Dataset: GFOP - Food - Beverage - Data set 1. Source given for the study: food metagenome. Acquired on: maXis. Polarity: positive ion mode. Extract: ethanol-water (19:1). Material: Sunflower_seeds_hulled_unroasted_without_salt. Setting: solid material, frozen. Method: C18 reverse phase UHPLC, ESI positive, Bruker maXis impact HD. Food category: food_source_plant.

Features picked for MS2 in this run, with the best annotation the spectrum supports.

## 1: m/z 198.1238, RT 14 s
68.0510 -> 46; 95.0608 -> 999 = C5H7N2+ loss of C4H9NO2; 96.0644 -> 62; 111.0549 -> 105 = C5H7N2O+ loss of C4H9NO; 154.1331 -> 153 = C8H16N3+ loss of CO2
Result: The ion is C9H16N3O2+. (p = 0.98).
Chance of each structure for C9H15N3O2 [M+H]+: Hercynine, C[N+](C)(C)C(Cc1cnc[nH]1)C(=O)[O-]: 36%; CC(CC(=O)O)NCCc1c[nH]cn1: 3%; other: 61%

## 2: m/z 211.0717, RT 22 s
79.0423 -> 155 = C5H5N+•; 106.0295 -> 93 = C6H4NO+ loss of C3H7NO3; 108.0449 -> 70 = C6H6NO+ loss of C3H5NO3; 135.0549 -> 168 = C7H7N2O+ loss of C2H4O3; 136.0627 -> 72; 137.0715 -> 92 = C7H9N2O+ loss of C2H2O3; 147.0552 -> 124 = C8H7N2O+ loss of CH2O2 + H2O; 165.0659 -> 999 = C8H9N2O2+ loss of CH2O2; 166.0692 -> 67; 211.0708 -> 184 = precursor
Result: The ion is C9H11N2O4+. Likely class: Pyridines and derivatives. (p = 1.00)

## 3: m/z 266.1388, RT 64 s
117.0334 -> 43 = C8H5O+ loss of C6H15NO3; 135.0443 -> 163 = C8H7O2+ loss of C6H13NO2; 145.0285 -> 129 = C9H5O2+ loss of C5H15NO2; 163.0391 -> 946 = C9H7O3+ caffeoyl acylium; 164.0426 -> 80; 207.0653 -> 999 = C11H11O4+ loss of C3H9N; 208.0686 -> 98
Result: [M]+, C14H20NO4, C[N+](C)(C)CCOC(=O)C=Cc1ccc(O)c(O)c1, Caffeoylcholine [level 2] A positional isomer or stereoisomer could give the same spectrum.

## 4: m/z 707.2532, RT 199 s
219.0990 -> 47 = C11H16NaO3+; 220.1056 -> 55; 545.1992 -> 144 = C26H34NaO11+ loss of C6H10O5; 644.0138 -> 120; 707.2520 -> 999 = precursor
Result: C32H44NaO16+; most likely C32H44O16 as [M+Na]+. No structure assigned. Likely class: Lignan glycosides. (p = 0.90)

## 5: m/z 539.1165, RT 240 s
163.0399 -> 340 = C9H7O3+; 164.0439 -> 59; 185.0195 -> 143; 197.0430 -> 86 = C7H10NaO5+; 203.0297 -> 52; 215.0528 -> 163 = C7H12NaO6+; 359.0747 -> 258 = C16H16NaO8+ loss of C9H8O4; 377.0855 -> 999 = C16H18NaO9+ loss of C9H6O3; 378.0890 -> 204; 539.1166 -> 552 = precursor
Result: Isochlorogenic acid A, O=C(C=Cc1ccc(O)c(O)c1)OC1CC(O)(C(=O)O)CC(OC(=O)C=Cc2ccc(O)c(O)c2)C1O or a close isomer (C25H24O12, [M+Na]+). Likely class: Organooxygen compounds. (p = 0.93).
Chance of each structure for C25H24O12 [M+Na]+: Isochlorogenic acid A, O=C(C=Cc1ccc(O)c(O)c1)OC1CC(O)(C(=O)O)CC(OC(=O)C=Cc2ccc(O)c(O)c2)C1O: 37%; 3,4-di-O-caffeoylquinic acid, O=C(C=Cc1ccc(O)c(O)c1)OC1CC(O)(C(=O)O)CC(O)C1OC(=O)C=Cc1ccc(O)c(O)c1: 10%; Cynarin, O=C(C=Cc1ccc(O)c(O)c1)OC1CC(OC(=O)C=Cc2ccc(O)c(O)c2)(C(=O)O)CC(O)C1O: 8%; 1,4-Dicaffeoylquinic acid, O=C(C=Cc1ccc(O)c(O)c1)OC1C(O)CC(OC(=O)C=Cc2ccc(O)c(O)c2)(C(=O)O)CC1O: 4%; other: 41%

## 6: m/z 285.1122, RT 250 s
165.0700 -> 410 = C13H9+ loss of C4H8O4; 182.0733 -> 167 = C13H10O+•; 193.0645 -> 498 = C14H9O+ loss of C3H8O3; 210.0679 -> 375 = C14H10O2+•; 221.0596 -> 573; 222.0652 -> 145; 225.0909 -> 721 = C15H13O2+ loss of C2H4O2; 238.0623 -> 273 = C15H10O3+•; 253.0858 -> 999 = C16H13O3+ loss of CH4O; 254.0922 -> 257
Result: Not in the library, but it fragments like 3,4,6-trimethoxyphenanthrene-2,7-diol (COc1cc2c(ccc3cc(O)c(OC)c(OC)c32)cc1O) offset by -15.9949 = -O. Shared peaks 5, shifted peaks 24. Formula C17H16O4, [M+H]+. The scaffold is a hypothesis.

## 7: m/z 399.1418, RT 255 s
146.0372 -> 48; 159.0428 -> 113 = C8H8NaO2+; 187.0349 -> 50; 189.0511 -> 70; 201.0525 -> 106 = C10H10NaO3+ loss of C10H14O4; 204.0762 -> 999 = C10H13NaO3+•; 205.0786 -> 142; 218.0546 -> 75; 369.1314 -> 80 = C19H22NaO6+ loss of CH2O; 399.1431 -> 592 = precursor
Result: C20H24NaO7+; most likely C20H24O7 as [M+Na]+. No structure assigned. (p = 0.99).
Chance of each structure for C20H24O7 [M+Na]+: COc1cc(C(=O)C(CO)Oc2ccc(CCCO)cc2OC)ccc1O (in silico): 21%; other: 79%

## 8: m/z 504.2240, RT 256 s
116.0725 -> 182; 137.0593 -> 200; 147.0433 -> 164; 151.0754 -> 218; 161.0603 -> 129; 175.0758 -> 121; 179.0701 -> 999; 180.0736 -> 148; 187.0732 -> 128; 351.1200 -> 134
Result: No annotation.

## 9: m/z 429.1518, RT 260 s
146.0829 -> 45; 165.0910 -> 54 = C10H13O2+; 189.0520 -> 55 = C9H10NaO3+; 192.0399 -> 146 = C8H9NaO4+•; 219.0673 -> 116; 232.0733 -> 174 = C13H12O4+•; 234.0865 -> 999 = C11H15NaO4+•; 235.0907 -> 230; 252.0963 -> 55; 429.1530 -> 135 = precursor
Result: C21H26NaO8+; most likely C21H26O8 as [M+Na]+. No structure assigned. (p = 0.91)

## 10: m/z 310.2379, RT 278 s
80.0500 -> 34; 156.0757 -> 27; 192.1382 -> 75 = C12H18NO+ loss of C6H14O2; 264.1988 -> 30; 264.2346 -> 84; 282.2437 -> 34; 292.2277 -> 999 = C18H30NO2+ loss of H2O; 293.2306 -> 207; 294.2331 -> 34; 310.2375 -> 647 = precursor
Result: The ion is C18H32NO3+. (p = 1.00)

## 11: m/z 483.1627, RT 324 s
103.0550 -> 108 = C8H7+; 131.0490 -> 999 = C9H7O+; 132.0516 -> 109; 133.0647 -> 84 = C9H9O+; 147.0444 -> 94 = C9H7O2+; 161.0594 -> 207 = C10H9O2+; 163.0747 -> 207 = C10H11O2+; 179.0702 -> 81 = C10H11O3+; 185.0589 -> 41 = C12H9O2+; 291.1010 -> 48 = C19H15O3+ loss of C5H13NaO6
Result: C24H28NaO9+; most likely C24H28O9 as [M+Na]+. No structure assigned. Likely class: Phenols. (p = 0.97).
Chance of each structure for C24H28O9 [M+Na]+: COc1cc(C(O)C(COC(C)=O)Oc2ccc(C=CCOC(C)=O)cc2OC)ccc1O: 50%; COc1cc(C(O)C(COC(C)=O)Oc2ccc(C=CCOC(C)=O)cc2)cc(OC)c1O: 4%; other: 46%

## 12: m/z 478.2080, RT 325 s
103.0545 -> 101 = C8H7+; 131.0492 -> 999 = C9H7O+; 132.0521 -> 69; 133.0650 -> 94 = C9H9O+; 147.0427 -> 84; 161.0590 -> 330 = C10H9O2+; 163.0740 -> 192; 179.0698 -> 226 = C10H11O3+; 291.1010 -> 133; 351.1218 -> 171 = C21H19O5+ loss of C3H13NO4
Result: C24H32NO9+; most likely C24H28O9 as [M+NH4]+. No structure assigned. This ion alone may not settle the call. (p = 0.91)

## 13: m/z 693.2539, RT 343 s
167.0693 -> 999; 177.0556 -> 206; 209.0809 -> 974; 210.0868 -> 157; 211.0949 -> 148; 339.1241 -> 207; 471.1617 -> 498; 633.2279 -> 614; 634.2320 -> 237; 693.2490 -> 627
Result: No confident match or formula.

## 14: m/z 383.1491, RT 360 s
137.0595 -> 999 = C8H9O2+; 161.0592 -> 378 = C10H9O2+; 199.0757 -> 406 = C13H11O2+ loss of C9H12O4; 231.0810 -> 579 = C17H11O+ loss of C5H12O5; 248.0845 -> 266; 259.0759 -> 445; 260.0827 -> 311 = C18H12O2+•; 263.1068 -> 392 = C18H15O2+ loss of C4H8O4; 276.0789 -> 313 = C18H12O3+•; 291.1015 -> 934 = C19H15O3+ loss of C3H8O3
Result: The ion is C22H23O6+. (p = 1.00)

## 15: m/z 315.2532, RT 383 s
81.0701 -> 618 = C6H9+; 93.0705 -> 679 = C7H9+; 95.0854 -> 999 = C7H11+; 97.1011 -> 485 = C7H13+; 107.0859 -> 705 = C8H11+; 109.1010 -> 727 = C8H13+; 121.1009 -> 818 = C9H13+ loss of C9H22O4; 135.1163 -> 623 = C10H15+ loss of C8H20O4; 139.1127 -> 702 = C9H15O+ loss of C9H20O3; 279.2316 -> 630 = C18H31O2+ loss of 2 H2O
Result: C18H35O4+; most likely C18H34O4 as [M+H]+. No structure assigned. (p = 0.86).
Chance of each structure for C18H34O4 [M+H]+: 18-hydroxy-(9,10)-epoxy-octadecanoate, O=C(O)CCCCCCCC1OC1CCCCCCCCO: 11%; other: 89%

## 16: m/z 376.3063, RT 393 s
118.0494 -> 999 = C4H8NO3+; 264.2687 -> 111 = C18H34N+ loss of C2H8O5; 282.2799 -> 474 = C18H36NO+ loss of C2H6O4; 294.2787 -> 188 = C19H36NO+ loss of CH6O4; 310.2744 -> 265 = C19H36NO2+ loss of CH6O3; 312.2891 -> 276 = C19H38NO2+ loss of CH2O2 + H2O; 322.2757 -> 185; 340.2853 -> 350 = C20H38NO3+ loss of 2 H2O; 358.2954 -> 197 = C20H40NO4+ loss of H2O; 376.3037 -> 174 = precursor
Result: C20H42NO5+; most likely C20H41NO5 as [M+H]+. No structure assigned. Likely class: Carboxylic acids and derivatives. (p = 0.94).
Chance of each structure for C20H41NO5 [M+H]+: CCCCCCCCCCCCCCC(O)C(O)C(CO)NCC(=O)O (in silico): 19%; other: 81%

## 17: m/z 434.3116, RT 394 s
88.0399 -> 182 = C3H6NO2+; 102.0555 -> 392 = C4H8NO2+; 130.0502 -> 999 = C5H8NO3+; 132.0650 -> 457 = C5H10NO3+; 134.0453 -> 154 = C4H8NO4+; 146.0455 -> 262 = C5H8NO4+; 176.0559 -> 715 = C6H10NO5+; 340.2895 -> 188; 368.2803 -> 356 = C21H38NO4+ loss of CH6O3; 370.2937 -> 343
Result: C22H44NO7+; most likely C22H43NO7 as [M+H]+. No structure assigned. (p = 0.97).
Chance of each structure for C22H43NO7 [M+H]+: CCCCCCCCCCCCCCC(O)C(O)C(CO)N(CC(=O)O)CC(=O)O (in silico): 7%; CCCCCCCCCCCCCCC(O)C(O)C(CO)NC(CC(=O)O)C(=O)O (in silico): 5%; other: 88%

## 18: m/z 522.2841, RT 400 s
88.0391 -> 63 = C3H6NO2+; 95.0850 -> 41 = C7H11+; 98.9838 -> 51 = H4O4P+; 155.0100 -> 94 = C3H8O5P+; 173.0206 -> 132 = C3H10O6P+; 263.2367 -> 91 = C18H31O+; 337.2735 -> 999 = C21H37O3+ loss of C3H8NO6P; 338.2766 -> 257; 339.2775 -> 45; 350.2679 -> 117
Result: The ion is C24H45NO9P+. Likely class: Glycerophospholipids. (p = 1.00)

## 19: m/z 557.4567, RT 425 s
95.0862 -> 54 = C7H11+; 147.1160 -> 60 = C11H15+; 175.1489 -> 46 = C13H19+; 279.2308 -> 66; 303.2333 -> 48 = C20H31O2+; 415.3576 -> 46 = C28H47O2+ loss of C8H14O2; 521.4341 -> 131 = C36H57O2+ loss of 2 H2O; 522.4345 -> 46; 539.4472 -> 112 = C36H59O3+ loss of H2O; 557.4561 -> 999 = precursor
Result: The ion is C36H61O4+. Likely class: Fatty Acyls. (p = 0.98)

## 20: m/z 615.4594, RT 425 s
301.2138 -> 101 = C18H30NaO2+; 302.2189 -> 23; 319.2244 -> 999 = C18H32NaO3+; 320.2291 -> 201; 321.2302 -> 36
Result: The ion is C36H64NaO6+. Likely class: Fatty Acyls. (p = 0.96)
